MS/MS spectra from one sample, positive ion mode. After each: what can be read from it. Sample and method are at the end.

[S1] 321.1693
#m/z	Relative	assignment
321.1684	87	C18H25O5+ (precursor)
303.1584	79	C18H23O4+
285.1481	75	C18H21O3+
267.1376	54	C18H19O2+
257.1533	34	C17H21O2+
239.1426	25	C17H19O+
231.0649	34
181.1221	68	C11H17O2+
163.1115	100	C11H15O+
161.0959	30	C11H13O+
145.1010	28	C11H13+
141.0545	27	C7H9O3+
123.0439	49	C7H7O2+
121.1010	36
What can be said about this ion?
Composition C18H25O5+; not identified further. (p = 1.00). Elutes at 230 s.

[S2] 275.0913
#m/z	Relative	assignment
275.0915	30	C15H15O5+ (precursor)
258.0839	8
257.0804	100	C15H13O4+
239.0699	16	C15H11O3+
231.1012	5	C14H15O3+
229.0856	21	C14H13O3+
213.0908	5	C14H13O2+
211.0751	8	C14H11O2+
201.0907	12	C13H13O2+
198.0673	5
69.0335	4	C4H5O+
Identity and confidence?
Composition C15H15O5+; not identified further. Likely class: Benzopyrans. (p = 1.00). Elutes at 240 s.

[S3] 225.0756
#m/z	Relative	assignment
207.1010	6
207.0650	15	C11H11O4+
194.0527	5
193.0493	100	C10H9O4+
184.0959	5
183.1017	6
179.0702	10	C10H11O3+
165.0544	48	C9H9O3+
113.0595	5	C6H9O2+
What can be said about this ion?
Likely formula C11H12O5 ([M+H]+, ion C11H13O5+). (p = 0.93). Elutes at 225 s.

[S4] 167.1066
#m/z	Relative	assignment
167.1064	100	C10H15O2+ (precursor)
149.0959	28	C10H13O+
139.1116	95	C9H15O+
125.0596	15	C7H9O2+
121.1010	30
120.0807	39
107.0854	58	C8H11+
97.1011	24	C7H13+
95.0854	12	C7H11+
93.0698	23	C7H9+
84.9596	24
81.0698	14	C6H9+
79.0542	14	C6H7+
69.0699	48	C5H9+
Identity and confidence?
The ion is best explained as C10H15O2+. Elutes at 227 s.

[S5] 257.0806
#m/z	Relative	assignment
257.0804	100	C15H13O4+ (precursor)
242.0568	3	C14H10O4+•
239.1809	6
239.0694	8	C15H11O3+
229.0855	15	C14H13O3+
225.0543	3	C14H9O3+
221.1532	3
211.0751	8	C14H11O2+
201.0907	8	C13H13O2+
198.0672	5	C13H10O2+•
197.0595	6	C13H9O2+
193.1585	3
185.1322	5
169.0644	4	C12H9O+
Identity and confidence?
Composition C15H13O4+; not identified further. (p = 1.00). Elutes at 243 s.

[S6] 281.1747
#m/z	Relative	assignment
281.1741	61	C16H25O4+ (precursor)
263.1641	100	C16H23O3+
245.1534	88	C16H21O2+
245.0809	66
227.1430	42	C16H19O+
155.0702	32	C8H11O3+
149.0960	45	C10H13O+
137.0596	79	C8H9O2+
135.0804	34	C9H11O+
109.0647	43	C7H9O+
107.0855	34	C8H11+
95.0854	33	C7H11+
93.0699	37	C7H9+
81.0699	41	C6H9+
Which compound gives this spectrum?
Composition C16H25O4+; not identified further. (p = 1.00). Elutes at 238 s.

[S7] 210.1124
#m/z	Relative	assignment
182.1174	15	C10H16NO2+
165.1102	6
164.1068	100	C10H14NO+
164.0706	6	C9H10NO2+
150.0911	17	C9H12NO+
146.0598	6	C9H8NO+
Best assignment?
Composition C11H16NO3+; not identified further. (p = 1.00). Elutes at 227 s.

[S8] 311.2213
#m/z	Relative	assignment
275.2002	85	C18H27O2+
161.1323	42	C12H17+
147.1167	55	C11H15+
145.1010	37	C11H13+
133.1011	67	C10H13+
121.1011	76
119.0855	59	C9H11+
107.0854	55	C8H11+
105.0698	50	C8H9+
95.0854	88	C7H11+
93.0698	68	C7H9+
81.0698	100	C6H9+
79.0542	37	C6H7+
67.0543	43	C5H7+
Which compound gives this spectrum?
Composition C18H31O4+; not identified further. (p = 1.00). Elutes at 236 s.

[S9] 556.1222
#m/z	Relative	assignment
556.1226	100	C30H22NO10+ (precursor)
538.1125	16	C30H20NO9+
512.1337	11	C29H22NO8+
510.1177	15	C29H20NO8+
494.1231	14	C29H20NO7+
479.0992	8	C28H17NO7+•
467.1341	9
466.1278	54	C28H20NO6+
464.1144	8
451.1038	14	C27H17NO6+•
438.1349	9
338.0652	9	C18H12NO6+
235.0598	9	C12H11O5+
136.0617	7
Identity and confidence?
Likely formula C30H21NO10 ([M+H]+, ion C30H22NO10+). (p = 0.97). Elutes at 243 s.

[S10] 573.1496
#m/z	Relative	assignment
557.1259	18
556.1227	100	C30H22NO10+
538.1128	18	C30H20NO9+
512.1340	10	C29H22NO8+
510.1180	11	C29H20NO8+
494.1230	9	C29H20NO7+
492.1075	4	C29H18NO7+
479.0987	5
467.1338	6
466.1280	32	C28H20NO6+
464.1137	5	C28H18NO6+
451.1044	6
438.1346	5	C27H20NO5+
338.0656	5	C18H12NO6+
Identity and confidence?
Likely formula C30H21NO10 ([M+NH4]+, ion C30H25N2O10+). (p = 0.95). Elutes at 243 s.

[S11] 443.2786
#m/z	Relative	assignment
443.2789	59	C27H39O5+ (precursor)
426.2713	18
425.2681	100	C27H37O4+
407.2575	28	C27H35O3+
349.2161	10	C24H29O2+
335.2003	21
311.2003	13	C21H27O2+
307.1541	10	C17H23O5+
285.1846	9	C19H25O2+
139.0727	10
123.0804	26	C8H11O+
121.0647	11	C8H9O+
95.0855	10	C7H11+
85.0648	10	C5H9O+
Identity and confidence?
Composition C27H39O5+; not identified further. (p = 1.00). Elutes at 237 s.

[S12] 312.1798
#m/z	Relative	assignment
295.1535	100	C16H23O5+
293.2103	38
275.2002	65
137.0596	57	C8H9O2+
121.1010	50
121.0646	41	C8H9O+
119.0854	36	C9H11+
109.1011	43	C8H13+
107.0854	41	C8H11+
99.0803	37	C6H11O+
95.0854	63	C7H11+
93.0698	53	C7H9+
81.0698	72	C6H9+
67.0543	43	C5H7+
Identity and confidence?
Likely formula C16H22O5 ([M+NH4]+, ion C16H26NO5+). (p = 0.95). Elutes at 242 s.

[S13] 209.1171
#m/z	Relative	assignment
209.1164	21	C12H17O3+ (precursor)
191.1065	100	C12H15O2+
173.0960	41	C12H13O+
167.0703	24	C9H11O3+
164.1065	17
163.1114	22	C11H15O+
155.0853	18	C12H11+
154.0497	56
151.0389	35	C8H7O3+
149.0960	17	C10H13O+
145.1011	40	C11H13+
131.0855	25	C10H11+
107.0491	40	C7H7O+
79.0542	16	C6H7+
What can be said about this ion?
Composition C12H17O3+; not identified further. (p = 1.00). Elutes at 240 s.

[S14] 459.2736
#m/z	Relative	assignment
459.2731	50	C27H39O6+ (precursor)
442.2669	12
441.2626	57	C27H37O5+
424.2557	18
423.2523	100	C27H35O4+
405.2417	36	C27H33O3+
387.2312	9	C27H31O2+
383.2209	10	C24H31O4+
335.1998	12
327.1952	15	C21H27O3+
309.1841	18	C21H25O2+
281.1528	9	C19H21O2+
123.0803	11	C8H11O+
85.0647	11	C5H9O+
Which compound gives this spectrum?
Composition C27H39O6+; not identified further. (p = 0.99). Elutes at 233 s.

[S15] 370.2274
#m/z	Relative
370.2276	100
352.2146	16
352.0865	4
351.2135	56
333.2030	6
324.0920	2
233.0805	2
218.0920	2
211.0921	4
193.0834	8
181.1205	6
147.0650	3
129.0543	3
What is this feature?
Not annotated. Elutes at 230 s.

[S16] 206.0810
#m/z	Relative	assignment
206.0809	100	C11H12NO3+ (precursor)
188.0341	2
179.0701	31	C10H11O3+
178.0859	6	C10H12NO2+
160.0755	8	C10H10NO+
151.0752	2	C9H11O2+
133.0838	2
133.0648	1	C9H9O+
132.0807	35	C9H10N+
106.0650	4	C7H8N+
80.0494	2	C5H6N+
Identity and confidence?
Composition C11H12NO3+; not identified further. (p = 0.98). Elutes at 226 s.

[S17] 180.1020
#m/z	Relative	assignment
180.1016	100	C10H14NO2+ (precursor)
152.1068	19	C9H14NO+
152.0618	18
150.0912	18	C9H12NO+
138.0547	14	C7H8NO2+
135.0804	15	C9H11O+
121.1011	27
121.0647	22	C8H9O+
120.0443	90	C7H6NO+
107.0854	13	C8H11+
101.0597	13	C5H9O2+
95.0491	13	C6H7O+
93.0698	16	C7H9+
80.0494	26	C5H6N+
Identity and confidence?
Composition C10H14NO2+; not identified further. (p = 0.99). Elutes at 233 s.

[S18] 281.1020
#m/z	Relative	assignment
263.0912	10	C14H15O5+
246.0839	8
245.0805	100	C14H13O4+
219.1011	18	C13H15O3+
219.0661	8
217.0857	7	C13H13O3+
139.0388	5	C7H7O3+
What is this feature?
Likely formula C14H16O6 ([M+H]+, ion C14H17O6+). (p = 0.96). Elutes at 243 s.

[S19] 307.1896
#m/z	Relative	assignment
291.1948	37
273.1847	37
147.0803	17	C10H11O+
137.0597	100	C8H9O2+
135.1167	34	C10H15+
121.1011	27
121.0648	20	C8H9O+
109.0647	74	C7H9O+
107.0854	19	C8H11+
95.0854	35	C7H11+
93.0698	26	C7H9+
81.0699	34	C6H9+
79.0542	17	C6H7+
71.0491	33	C4H7O+
Best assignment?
Composition C18H27O4+; not identified further. (p = 0.99). Elutes at 237 s.

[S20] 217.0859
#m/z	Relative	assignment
217.0855	100	C13H13O3+ (precursor)
199.0750	5	C13H11O2+
190.0943	6
189.0908	84	C12H13O2+
188.0830	6
175.0751	13	C11H11O2+
174.0674	22	C11H10O2+•
173.1076	4
161.0959	6	C11H13O+
157.0647	4	C11H9O+
131.0854	4	C10H11+
129.0698	7	C10H9+
Best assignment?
Composition C13H13O3+; not identified further. (p = 1.00). Elutes at 229 s.

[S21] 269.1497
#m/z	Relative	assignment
269.1495	31	C13H21N2O4+ (precursor)
242.1576	7
241.1544	100	C12H21N2O3+
225.0310	21
223.1439	43	C12H19N2O2+
195.1490	62	C11H19N2O+
167.1541	7	C10H19N2+
138.0185	4	C6H4NO3+
96.0807	27	C6H10N+
84.0807	7	C5H10N+
What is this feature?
Composition C13H21N2O4+; not identified further. (p = 0.97). Elutes at 239 s.

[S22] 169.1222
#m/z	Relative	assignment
142.1307	7
141.1272	100	C9H17O+
138.0674	4
133.1010	7	C10H13+
123.0439	5
109.1011	7	C8H13+
99.0803	26	C6H11O+
81.0698	13	C6H9+
71.0855	25	C5H11+
71.0491	24	C4H7O+
67.0543	6	C5H7+
What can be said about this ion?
Composition C10H17O2+; not identified further. (p = 1.00). Elutes at 241 s.

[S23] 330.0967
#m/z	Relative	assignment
330.0976	30	C17H16NO6+ (precursor)
313.0895	10
312.0863	90	C17H14NO5+
284.0914	15	C16H14NO4+
272.0915	100	C15H14NO4+
256.0965	11	C15H14NO3+
189.1120	22
140.1433	10
125.0960	19
100.1120	16
99.0804	16
97.1011	15
81.0698	9	C6H9+
71.0855	13
Annotation?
Likely formula C17H15NO6 ([M+H]+, ion C17H16NO6+). (p = 0.97). Elutes at 242 s.

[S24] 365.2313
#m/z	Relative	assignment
347.2213	56	C21H31O4+
347.1815	37
329.2104	100	C21H29O3+
311.1999	33	C21H27O2+
221.1167	25	C13H17O3+
189.1635	72	C14H21+
187.1479	20	C14H19+
147.1166	26	C11H15+
141.0544	34	C7H9O3+
123.0438	41	C7H7O2+
121.1010	40
119.0854	30	C9H11+
109.1010	33	C8H13+
95.0490	24	C6H7O+
Best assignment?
Composition C21H33O5+; not identified further. (p = 1.00). Elutes at 230 s.

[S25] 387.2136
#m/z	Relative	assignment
387.2134	100	C21H32NaO5+ (precursor)
248.1699	5
247.1666	53	C14H24NaO2+
Annotation?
Likely formula C21H32O5 ([M+Na]+, ion C21H32NaO5+). (p = 0.98). Elutes at 231 s.
Chance of each structure for C21H32O5 [M+Na]+: Talarolutin B, CC1CC(=O)C2=C(O1)OC1(C)CCC3C(C)(C)C(O)CC(O)C3(C)C1C2 22%; Tricycloalternarene 6a, CC(CCC(O)C(C)(C)O)C1=CCC2(C)OC3=C(CC12)C(=O)CCC3O 11%; Tricycloalternarene E, CC(CO)CCCC(C)C1=CCC2(C)OC3=C(CC12O)C(=O)C(O)CC3 11%; Tricycloalternarene 6b, CC(CCC(O)C(C)(C)O)C1=CCC2(C)OC3=C(CC12)C(=O)C(O)CC3 8%; other 48%

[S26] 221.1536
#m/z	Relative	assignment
221.1528	100	C14H21O2+ (precursor)
203.1428	49	C14H19O+
185.1323	37	C14H17+
175.1478	17	C13H19+
175.1113	16	C12H15O+
161.1322	95	C12H17+
161.0960	15	C11H13O+
159.1166	15	C12H15+
133.1010	17	C10H13+
119.0854	28	C9H11+
107.0854	19	C8H11+
105.0698	19	C8H9+
93.0698	24	C7H9+
81.0698	23	C6H9+
What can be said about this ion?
Composition C14H21O2+; not identified further. May be an in-source fragment. (p = 1.00). Elutes at 229 s.

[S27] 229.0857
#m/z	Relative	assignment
229.0856	100	C14H13O3+ (precursor)
214.0622	3	C13H10O3+•
211.0751	12	C14H11O2+
202.0942	2
201.0909	26	C13H13O2+
198.0673	4	C13H10O2+•
197.0596	3	C13H9O2+
187.0751	1	C12H11O2+
186.0674	2
183.0805	1	C13H11O+
173.0959	2	C12H13O+
169.0646	3	C12H9O+
141.0698	1	C11H9+
What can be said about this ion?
Composition C14H13O3+; not identified further. (p = 1.00). Elutes at 233 s.

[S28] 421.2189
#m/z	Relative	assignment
421.2198	100	C21H34NaO7+ (precursor)
404.2119	9
403.2090	62	C21H32NaO6+
378.1531	3
Annotation?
Likely formula C21H34O7 ([M+Na]+, ion C21H34NaO7+). (p = 0.94). Elutes at 228 s.

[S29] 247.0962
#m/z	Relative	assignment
247.0972	65	C14H15O4+ (precursor)
229.1207	9
229.0857	44	C14H13O3+
219.1013	57	C13H15O3+
205.0856	8	C12H13O3+
203.1064	54	C13H15O2+
201.1271	10
201.0909	21	C13H13O2+
191.1065	100	C12H15O2+
191.0706	7	C11H11O3+
188.0832	24	C12H12O2+•
187.1116	11
177.0908	11	C11H13O2+
147.0551	9
What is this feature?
Composition C14H15O4+; not identified further. (p = 1.00). Elutes at 233 s.

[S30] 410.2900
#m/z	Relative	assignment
392.1229	71
370.1617	19
365.2321	36	C21H33O5+
365.0587	51
347.2210	100	C21H31O4+
337.0638	20
329.2105	98	C21H29O3+
311.1999	23	C21H27O2+
272.0675	43
189.1636	51	C14H21+
141.0545	20	C7H9O3+
123.0566	29
123.0454	21
121.1011	22
Which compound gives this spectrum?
Likely formula C23H36O5 ([M+NH4]+, ion C23H40NO5+). (p = 0.93). Elutes at 233 s.

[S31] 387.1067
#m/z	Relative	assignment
369.0965	18	C20H17O7+
351.0858	72	C20H15O6+
326.0776	42	C18H14O6+•
247.1667	26
219.0649	21	C12H11O4+
205.0492	19	C11H9O4+
201.0544	23	C12H9O3+
193.0494	100	C10H9O4+
191.0702	18	C11H11O3+
150.0674	29	C9H10O2+•
149.0597	24	C9H9O2+
147.0439	18	C9H7O2+
123.0440	21	C7H7O2+
103.0542	21	C8H7+
What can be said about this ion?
Likely formula C20H18O8 ([M+H]+, ion C20H19O8+). (p = 0.95). Elutes at 242 s.
Chance of each structure for C20H18O8 [M+H]+: DCA-CC, COc1cc(C2Oc3c(OC)cc(C=CC(=O)O)cc3C2C(=O)O)ccc1O 9%; COc1cc(C=CC(=O)O)ccc1Oc1cc(C=CC(=O)O)cc(OC)c1O 4%; other 87%

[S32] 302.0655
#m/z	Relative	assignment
302.0657	83	C15H12NO6+ (precursor)
285.0862	7
285.0584	8
284.0551	100	C15H10NO5+
276.0864	14
258.0760	7	C14H12NO4+
256.0601	6	C14H10NO4+
231.0649	8	C13H11O4+
228.0653	5	C13H10NO3+
What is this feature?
Likely formula C15H11NO6 ([M+H]+, ion C15H12NO6+). (p = 0.95). Elutes at 236 s.

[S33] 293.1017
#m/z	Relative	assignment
275.0910	23	C15H15O5+
258.0838	7
257.0804	100	C15H13O4+
239.0698	14	C15H11O3+
233.0805	5
229.0856	15	C14H13O3+
213.0907	7	C14H13O2+
211.0751	4	C14H11O2+
201.0907	8	C13H13O2+
What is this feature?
Putatively Altenuene (C15H16O6, [M+H]+): COc1cc(O)c2c(c1)C1=CC(O)C(O)CC1(C)OC2=O. Elutes at 227 s.

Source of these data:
Organism or sample type: Alternaria
MS platform: Q Exactive
Method: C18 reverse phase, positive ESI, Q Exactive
Time: 3 weeks
Extract: ethyl acetate
Material: fungal culture extract
Project: Chemical and Genetic Fungal Diversity
